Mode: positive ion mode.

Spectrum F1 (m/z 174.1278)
57.0705 (9, C4H9+), 70.0660 (3, C4H8N+), 76.9641 (3), 89.9641 (4), 90.9479 (7), 92.9005 (4), 114.0551 (12), 118.0651 (7, C8H8N+), 132.0808 (27, C9H10N+), 135.9690 (4), 144.0807 (3, C10H10N+), 145.0887 (5, C10H11N+•), 151.9377 (6), 159.1043 (5, C11H13N+•), 174.1277 (100, C12H16N+ (precursor))
-> Ion formula C12H16N+; adduct and structure open. RT 210 s.
Candidates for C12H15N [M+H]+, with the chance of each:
- 0.24 2,2,4-Trimethyl-1,2-dihydroquinoline, CC1=CC(C)(C)Nc2ccccc21
- 0.06 3-(2-methylpropyl)-1H-indole, CC(C)Cc1c[nH]c2ccccc12
- 0.04 3-tert-butyl-1H-indole, CC(C)(C)c1c[nH]c2ccccc12
- 0.66 none of these

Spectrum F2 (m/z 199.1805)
72.0448 (6, C3H6NO+), 74.0970 (100, C4H12N+), 83.0860 (7, C6H11+), 100.0761 (30, C5H10NO+), 194.9432 (11), 199.1801 (31, C11H23N2O+ (precursor))
-> C11H23N2O+; most likely C11H22N2O as [M+H]+. No structure assigned. Likely class: Organic carbonic acids and derivatives. RT 211 s.
Candidates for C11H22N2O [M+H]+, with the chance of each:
- 0.20 3-cyclohexyl-1,1-diethylurea, CCN(CC)C(=O)NC1CCCCC1
- 0.80 none of these

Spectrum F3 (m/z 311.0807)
52.9749 (6), 65.0739 (5), 68.0501 (12), 92.0499 (9, C6H6N+ from *c1ccc(N)cc1), 108.0446 (44, C6H6NO+), 154.0617 (7, C6H8N3O2+ from *Nc1cc(OC)nc(OC)n1), 155.0687 (8), 156.0111 (86, C6H6NO2S+ from *S(=O)(=O)c1ccc(N)cc1), 156.0768 (100, C6H10N3O2+ from *Nc1cc(OC)nc(OC)n1), 173.0593 (8), 218.0224 (15, C6H8N3O4S+ from *S(=O)(=O)Nc1cc(OC)nc(OC)n1), 224.0674 (6), 230.0788 (6), 244.2642 (5), 245.1026 (23, C12H13N4O2+), 267.2233 (6), 311.0810 (73, C12H15N4O4S+ (precursor))
-> [M+H]+ of Sulfadimethoxine (C12H14N4O4S); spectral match. COc1cc(NS(=O)(=O)c2ccc(N)cc2)nc(OC)n1. Belongs to Benzene and substituted derivatives. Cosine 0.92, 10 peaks. RT 212 s.

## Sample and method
MS platform: Q Exactive HF
Study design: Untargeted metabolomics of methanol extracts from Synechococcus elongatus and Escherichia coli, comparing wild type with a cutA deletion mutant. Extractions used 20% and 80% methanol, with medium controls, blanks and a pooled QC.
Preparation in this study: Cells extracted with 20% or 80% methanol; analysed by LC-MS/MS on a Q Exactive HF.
Run type: pooled QC
Study: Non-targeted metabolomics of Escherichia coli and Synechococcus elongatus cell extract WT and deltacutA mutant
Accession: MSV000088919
